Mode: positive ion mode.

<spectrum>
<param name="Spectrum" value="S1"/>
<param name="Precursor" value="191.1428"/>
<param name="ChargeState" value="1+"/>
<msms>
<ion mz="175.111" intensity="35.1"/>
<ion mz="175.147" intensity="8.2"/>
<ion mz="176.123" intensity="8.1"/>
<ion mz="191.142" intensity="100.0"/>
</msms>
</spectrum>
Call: Ion formula C13H19O+; adduct and structure open. (p = 0.99). Retention 7.4 min.
Candidates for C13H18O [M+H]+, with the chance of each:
1-(4-pentylphenyl)ethanone, CCCCCc1ccc(C(C)=O)cc1, p=26%
other, p=74%
Fragment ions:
175.111 C12H15O+ loss of CH4
191.142 C13H19O+ (precursor)

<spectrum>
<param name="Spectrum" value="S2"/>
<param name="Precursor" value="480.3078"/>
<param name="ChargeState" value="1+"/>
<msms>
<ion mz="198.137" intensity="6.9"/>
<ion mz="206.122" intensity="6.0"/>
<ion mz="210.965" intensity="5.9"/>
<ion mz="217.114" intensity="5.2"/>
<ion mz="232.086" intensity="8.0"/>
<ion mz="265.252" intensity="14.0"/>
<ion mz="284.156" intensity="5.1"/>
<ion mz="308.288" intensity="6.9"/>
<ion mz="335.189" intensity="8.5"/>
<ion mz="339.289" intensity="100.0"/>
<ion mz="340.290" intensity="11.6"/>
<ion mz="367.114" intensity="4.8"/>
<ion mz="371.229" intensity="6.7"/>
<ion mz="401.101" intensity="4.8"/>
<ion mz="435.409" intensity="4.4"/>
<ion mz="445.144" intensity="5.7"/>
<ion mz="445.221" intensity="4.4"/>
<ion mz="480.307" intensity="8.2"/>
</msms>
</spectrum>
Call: Fragments are those of a lysophosphatidylethanolamine. Mass fits LPE 18:1, C23H46NO7P, as [M+H]+. Retention 6.6 min.
Fragment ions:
265.252 C18H33O+
339.289 C21H39O3+ loss of C2H8NO4P
480.307 C23H47NO7P+ (precursor)

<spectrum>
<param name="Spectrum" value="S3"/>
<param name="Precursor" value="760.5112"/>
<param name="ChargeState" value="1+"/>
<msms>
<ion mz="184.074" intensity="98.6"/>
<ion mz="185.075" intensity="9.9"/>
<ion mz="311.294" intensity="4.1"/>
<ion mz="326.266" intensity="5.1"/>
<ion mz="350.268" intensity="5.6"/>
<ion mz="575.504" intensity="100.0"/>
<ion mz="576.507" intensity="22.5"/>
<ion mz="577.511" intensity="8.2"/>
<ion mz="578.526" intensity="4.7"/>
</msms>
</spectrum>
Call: Lipid: PS 34:2 (C40H74NO10P, [M+H]+). Retention 7.8 min.
Fragment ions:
311.294 C20H39O2+
350.268 C21H36NO3+
575.504 C37H67O4+ loss of C3H8NO6P

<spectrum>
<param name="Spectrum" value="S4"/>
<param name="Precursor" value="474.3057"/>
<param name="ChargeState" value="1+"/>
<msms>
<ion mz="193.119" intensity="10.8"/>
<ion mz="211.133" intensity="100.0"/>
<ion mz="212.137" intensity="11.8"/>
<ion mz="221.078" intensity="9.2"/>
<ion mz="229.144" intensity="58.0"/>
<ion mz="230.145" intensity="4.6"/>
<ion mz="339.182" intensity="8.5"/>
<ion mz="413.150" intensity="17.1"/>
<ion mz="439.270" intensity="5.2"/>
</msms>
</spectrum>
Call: Ion formula C24H44NO8+; adduct and structure open. (p = 0.99). Retention 6.8 min.
Fragment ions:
211.133 C12H19O3+
229.144 C12H21O4+
439.270 C24H39O7+ loss of H2O + NH3

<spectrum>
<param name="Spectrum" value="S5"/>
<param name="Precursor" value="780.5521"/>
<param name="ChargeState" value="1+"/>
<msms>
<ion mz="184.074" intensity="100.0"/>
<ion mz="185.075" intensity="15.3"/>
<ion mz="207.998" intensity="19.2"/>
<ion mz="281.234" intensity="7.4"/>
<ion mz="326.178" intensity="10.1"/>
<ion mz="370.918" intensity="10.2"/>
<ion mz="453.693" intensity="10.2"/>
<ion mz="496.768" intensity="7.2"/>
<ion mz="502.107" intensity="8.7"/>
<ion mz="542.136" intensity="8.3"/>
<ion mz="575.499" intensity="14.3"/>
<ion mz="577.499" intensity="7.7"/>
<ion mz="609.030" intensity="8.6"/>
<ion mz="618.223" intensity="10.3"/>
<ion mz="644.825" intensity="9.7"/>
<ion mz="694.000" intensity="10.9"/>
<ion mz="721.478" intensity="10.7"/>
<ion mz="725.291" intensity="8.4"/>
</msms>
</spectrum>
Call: Ion formula C42H80NNaO8P+; adduct and structure open. Class: Glycerophospholipids. This ion alone may not settle the call. (p = 0.98). Retention 7.0 min.
Fragment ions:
207.998 C3H8NNaO6P+
575.499 C35H68NaO4+
577.499 C40H65O2+
721.478 C39H71NaO8P+ loss of C3H9N

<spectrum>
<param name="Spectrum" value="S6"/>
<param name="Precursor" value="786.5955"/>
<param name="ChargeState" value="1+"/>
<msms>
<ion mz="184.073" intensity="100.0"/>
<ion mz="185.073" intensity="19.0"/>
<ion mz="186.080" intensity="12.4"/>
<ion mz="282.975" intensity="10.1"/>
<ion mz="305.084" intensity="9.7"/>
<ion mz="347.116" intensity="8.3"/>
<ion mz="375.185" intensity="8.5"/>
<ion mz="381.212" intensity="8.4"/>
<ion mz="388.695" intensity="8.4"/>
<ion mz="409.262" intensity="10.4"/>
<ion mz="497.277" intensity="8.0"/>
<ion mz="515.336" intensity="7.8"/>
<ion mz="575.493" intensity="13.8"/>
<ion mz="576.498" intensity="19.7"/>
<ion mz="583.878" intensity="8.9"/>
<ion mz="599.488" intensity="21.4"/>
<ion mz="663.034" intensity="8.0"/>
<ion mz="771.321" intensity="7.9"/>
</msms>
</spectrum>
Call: PC 36:2, C44H84NO8P, [M+H]+; phosphatidylcholine by its class-specific fragments. Only the total of carbons and double bonds is known. Retention 6.9 min.
Fragment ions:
184.073 C5H15NO4P+
409.262 C26H35NO3+•
576.498 C36H66NO4+

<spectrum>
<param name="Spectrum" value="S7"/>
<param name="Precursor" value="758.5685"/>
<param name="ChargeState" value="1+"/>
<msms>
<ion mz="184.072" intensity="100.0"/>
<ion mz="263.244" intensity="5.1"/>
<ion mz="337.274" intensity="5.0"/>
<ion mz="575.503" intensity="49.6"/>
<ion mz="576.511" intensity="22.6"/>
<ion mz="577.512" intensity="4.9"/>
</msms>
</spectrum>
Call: [M+H]+ of PC 34:2, C42H80NO8P (rule-based lipid annotation). Retention 7.4 min.
Fragment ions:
184.072 C5H15NO4P+
337.274 C21H37O3+
575.503 C37H67O4+ loss of C5H14NO4P

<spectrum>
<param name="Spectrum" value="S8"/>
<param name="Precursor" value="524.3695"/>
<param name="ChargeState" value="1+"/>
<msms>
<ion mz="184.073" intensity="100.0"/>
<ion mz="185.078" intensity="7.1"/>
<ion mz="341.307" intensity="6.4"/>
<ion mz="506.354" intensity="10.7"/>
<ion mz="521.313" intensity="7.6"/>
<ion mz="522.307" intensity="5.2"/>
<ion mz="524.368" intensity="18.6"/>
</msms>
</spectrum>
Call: Ion formula C26H55NO7P+; adduct and structure open. Class: Glycerophospholipids. (p = 1.00). Retention 7.2 min.
Fragment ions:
184.073 C5H15NO4P+
524.368 C26H55NO7P+ (precursor)

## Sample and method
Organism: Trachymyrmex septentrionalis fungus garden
Acquired on: maXis
Material: fungus garden
Extract: dichloromethane/methanol
Method: C18 reversed phase, ESI, maXis Q-TOF
Dataset: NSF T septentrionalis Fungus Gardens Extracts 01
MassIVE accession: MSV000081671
